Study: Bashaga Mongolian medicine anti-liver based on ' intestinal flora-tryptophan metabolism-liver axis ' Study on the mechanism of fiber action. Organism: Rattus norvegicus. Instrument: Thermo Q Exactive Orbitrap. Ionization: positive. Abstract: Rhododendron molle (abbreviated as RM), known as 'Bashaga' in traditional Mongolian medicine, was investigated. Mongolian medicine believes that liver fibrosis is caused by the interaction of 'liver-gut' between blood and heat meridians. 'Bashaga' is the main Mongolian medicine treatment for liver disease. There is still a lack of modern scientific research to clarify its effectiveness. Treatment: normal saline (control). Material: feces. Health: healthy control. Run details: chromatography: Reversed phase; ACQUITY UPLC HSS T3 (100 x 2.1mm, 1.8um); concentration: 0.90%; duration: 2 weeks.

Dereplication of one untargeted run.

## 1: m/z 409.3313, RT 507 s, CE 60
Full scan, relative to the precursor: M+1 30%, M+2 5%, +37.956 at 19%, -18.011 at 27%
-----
[53.0396,5%] C4H5+
[55.0552,51%] C4H7+
[57.0708,14%] C4H9+
[65.0395,6%] C5H5+
[67.0551,48%] C5H7+
[68.9981,5%] C3HO2+
[69.0709,23%] C5H9+
[71.0864,3%]
[73.0292,5%] C3H5O2+
[79.0550,15%] C6H7+
[81.0706,40%] C6H9+
[83.0862,12%] C6H11+
[91.0550,10%] C7H7+
[93.0705,16%] C7H9+
[95.0498,17%] C6H7O+
[95.0861,28%] C7H11+
[97.1019,5%] C7H13+
[105.0705,17%] C8H9+
[107.0863,6%] C8H11+
[109.1017,10%] C8H13+
[111.0445,13%] C6H7O2+
[119.0858,11%] C9H11+
[121.1014,5%] C9H13+
[123.0444,100%] C7H7O2+
[137.0599,11%] C8H9O2+
[149.0600,13%] C9H9O2+
[163.0758,19%] C10H11O2+
[391.3211,26%]
-----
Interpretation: C25H45O4+; most likely C25H44O4 as [M+H]+. No structure assigned. Likely class: Fatty Acyls.

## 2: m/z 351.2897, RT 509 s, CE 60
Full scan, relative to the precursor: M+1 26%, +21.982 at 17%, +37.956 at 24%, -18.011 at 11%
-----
[55.0551,12%] C4H7+
[67.0551,13%] C5H7+
[69.0708,4%]
[95.0498,10%] C6H7O+
[123.0445,100%] C7H7O2+
-----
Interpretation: C22H39O3+; most likely C22H38O3 as [M+H]+. No structure assigned. Likely class: Fatty Acyls.
Chance of each structure for C22H38O3 [M+H]+: 5-(15-hydroxyhexadecyl)benzene-1,3-diol, CC(O)CCCCCCCCCCCCCCc1cc(O)cc(O)c1, p=0.19; CCCCCCCCCCCCCCC(O)Cc1cc(O)cc(O)c1 (in silico), p=0.10; something else, p=0.71

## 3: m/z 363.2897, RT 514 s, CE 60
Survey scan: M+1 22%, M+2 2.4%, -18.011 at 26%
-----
[55.0552,31%] C4H7+
[65.0394,3%]
[67.0552,32%] C5H7+
[68.9980,5%] C3HO2+
[69.0707,14%] C5H9+
[81.0707,16%] C6H9+
[83.0864,4%]
[91.0550,3%]
[95.0498,13%] C6H7O+
[95.0862,4%] C7H11+
[123.0445,100%] C7H7O2+
[137.0599,20%] C8H9O2+
[149.0597,16%] C9H9O2+
[163.0758,22%] C10H11O2+
-----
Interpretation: Ion formula C23H39O3+; adduct and structure open.

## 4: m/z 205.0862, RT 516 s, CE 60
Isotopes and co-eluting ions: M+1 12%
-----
[57.0708,10%] C4H9+
[65.0395,47%] C5H5+
[93.0342,7%] C6H5O+
[111.0446,8%] C6H7O2+ (loss of C6H6O)
[121.0288,27%] C7H5O2+ (loss of C5H8O)
[121.0398,9%]
[149.0236,100%] C8H5O3+ (loss of C4H8)
-----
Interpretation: Monobutyl phthalate, CCCCOC(=O)c1ccccc1C(=O)O or a close isomer (C12H14O4, [M+H-H2O]+). Likely class: Benzene and substituted derivatives.
Chance of each structure for C12H14O4 [M+H-H2O]+: Monobutyl phthalate, CCCCOC(=O)c1ccccc1C(=O)O, p=0.47; something else, p=0.53

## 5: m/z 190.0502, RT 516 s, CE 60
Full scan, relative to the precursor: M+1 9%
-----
[65.0395,74%] C5H5+
[93.0342,10%] C6H5O+ (loss of C4H3NO2)
[111.0446,11%]
[121.0288,34%] C7H5O2+ (loss of C3H3NO)
[121.0398,12%]
[149.0236,100%] C8H5O3+ (loss of C2H3N)
-----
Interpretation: Ion formula C10H8NO3+; adduct and structure open.

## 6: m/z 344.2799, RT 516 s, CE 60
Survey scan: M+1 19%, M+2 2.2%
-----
[55.0552,53%] C4H7+
[57.0708,19%] C4H9+
[67.0551,24%] C5H7+
[69.0708,47%] C5H9+
[71.0864,4%]
[73.0292,3%]
[76.0402,100%] C2H6NO2+
[79.0550,22%] C6H7+
[81.0706,15%] C6H9+
[83.0863,16%] C6H11+
[93.0705,14%] C7H9+
[95.0862,16%] C7H11+
[97.0653,4%] C6H9O+
[97.1017,12%] C7H13+
[107.0862,12%] C8H11+
[109.1017,4%]
[111.1171,4%]
[121.1016,7%] C9H13+
[135.1172,5%] C10H15+
[146.0968,5%] C10H12N+
[233.2259,5%]
-----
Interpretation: Ion formula C19H38NO4+; adduct and structure open. Likely class: Carboxylic acids and derivatives.

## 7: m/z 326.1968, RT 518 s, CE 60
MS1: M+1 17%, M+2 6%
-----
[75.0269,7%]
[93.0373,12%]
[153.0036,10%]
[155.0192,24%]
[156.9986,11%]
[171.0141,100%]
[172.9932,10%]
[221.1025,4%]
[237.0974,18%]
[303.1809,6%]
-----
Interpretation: Unknown.

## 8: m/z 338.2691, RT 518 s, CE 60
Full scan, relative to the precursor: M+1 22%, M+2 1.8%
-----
[55.0552,31%] C4H7+
[56.0504,7%] C3H6N+
[57.0708,4%] C4H9+
[57.9355,3%]
[60.0453,25%] C2H6NO+
[65.0392,6%] C5H5+
[67.0551,100%] C5H7+
[69.0708,17%] C5H9+
[79.0549,23%] C6H7+
[81.0706,63%] C6H9+
[83.0861,5%] C6H11+
[91.0550,12%] C7H7+
[93.0704,7%] C7H9+
[95.0862,33%] C7H11+
[100.1127,18%] C6H14N+
[105.0704,4%] C8H9+
[107.0861,5%] C8H11+
[109.1018,6%] C8H13+
[112.1123,5%] C7H14N+
[121.1015,5%] C9H13+
[123.1168,4%] C9H15+
[173.1326,3%]
[238.1819,4%] C14H24NO2+
[261.2225,3%]
[278.2466,4%]
[296.2587,24%]
[338.2685,23%] precursor
-----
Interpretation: Ion formula C20H36NO3+; adduct and structure open.
Chance of each structure for C20H35NO3 [M+H]+: 2-acetamidooctadeca-9,12-dienoic acid, CCCCCC=CCC=CCCCCCCC(NC(C)=O)C(=O)O, p=0.33; [(2S,3R,11E)-2-acetamidohexadeca-11,15-dien-3-yl] acetate, C=CCCC=CCCCCCCCC(OC(C)=O)C(C)NC(C)=O, p=0.10; something else, p=0.57

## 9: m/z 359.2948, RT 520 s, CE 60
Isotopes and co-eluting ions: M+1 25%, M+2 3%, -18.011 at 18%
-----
[53.0395,6%] C4H5+
[55.0552,47%] C4H7+
[67.0551,76%] C5H7+
[69.0707,23%] C5H9+
[79.0550,60%] C6H7+
[81.0707,100%] C6H9+
[83.0862,12%] C6H11+
[91.0549,43%] C7H7+
[93.0705,73%] C7H9+
[95.0499,16%] C6H7O+
[95.0862,80%] C7H11+
[105.0705,28%] C8H9+
[107.0860,66%] C8H11+
[109.0651,6%] C7H9O+
[109.1017,34%] C8H13+
[119.0860,24%] C9H11+
[121.1016,45%] C9H13+
[123.1171,10%] C9H15+
[133.1016,17%] C10H13+
[135.1171,43%] C10H15+
[147.1167,10%] C11H15+
[149.1327,26%] C11H17+
[163.1477,11%]
[177.1276,6%] C12H17O+
[181.1225,7%] C11H17O2+
[189.1647,5%] C14H21+
[195.1382,8%] C12H19O2+
[359.2922,13%] precursor
-----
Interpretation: Ion formula C24H39O2+; adduct and structure open.

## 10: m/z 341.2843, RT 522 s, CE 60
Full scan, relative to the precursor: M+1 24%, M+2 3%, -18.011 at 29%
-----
[55.0552,37%] C4H7+
[67.0551,61%] C5H7+
[69.0708,15%] C5H9+
[79.0551,47%] C6H7+
[81.0707,100%] C6H9+
[91.0549,56%] C7H7+
[93.0706,57%] C7H9+
[95.0862,67%] C7H11+
[105.0704,59%] C8H9+
[107.0861,43%] C8H11+
[109.1018,37%] C8H13+
[117.0702,16%] C9H9+
[119.0860,43%] C9H11+
[121.1014,30%] C9H13+
[129.0702,14%] C10H9+
[131.0857,28%] C10H11+
[133.1014,31%] C10H13+
[135.1172,26%] C10H15+
[143.0857,16%] C11H11+
[145.1015,33%] C11H13+
[147.1169,20%] C11H15+
[149.1330,15%] C11H17+
[157.1016,15%] C12H13+
[159.1171,23%] C12H15+
[213.1642,21%] C16H21+
[227.1797,17%] C17H23+
[323.2738,85%]
[341.2840,53%] precursor
-----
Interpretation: Ion formula C24H37O+; adduct and structure open.

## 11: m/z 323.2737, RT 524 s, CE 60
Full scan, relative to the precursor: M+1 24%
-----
[55.0552,44%] C4H7+
[57.0707,12%] C4H9+
[67.0551,51%] C5H7+
[69.0706,9%] C5H9+
[79.0550,42%] C6H7+
[81.0707,72%] C6H9+
[91.0550,69%] C7H7+
[93.0705,46%] C7H9+
[95.0497,10%]
[95.0863,42%] C7H11+
[105.0706,55%] C8H9+
[107.0861,49%] C8H11+
[109.1017,24%] C8H13+
[117.0704,12%] C9H9+
[119.0860,33%] C9H11+
[129.0696,8%] C10H9+
[131.0856,27%] C10H11+
[133.1013,13%] C10H13+
[135.1161,7%]
[143.0857,22%] C11H11+
[145.1016,25%] C11H13+
[157.1021,6%] C12H13+
[159.1172,24%] C12H15+
[173.1336,8%] C13H17+
[187.1477,6%]
[213.1643,21%] C16H21+
[253.1963,7%] C19H25+ (loss of C5H10)
[323.2733,100%] precursor
-----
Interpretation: Ion formula C24H35+; adduct and structure open. This ion alone may not settle the call.

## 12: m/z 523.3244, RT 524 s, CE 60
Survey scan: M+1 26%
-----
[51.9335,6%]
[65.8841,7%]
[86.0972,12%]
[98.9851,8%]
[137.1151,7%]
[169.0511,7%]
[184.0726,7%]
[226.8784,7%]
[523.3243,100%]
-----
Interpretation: Unknown.
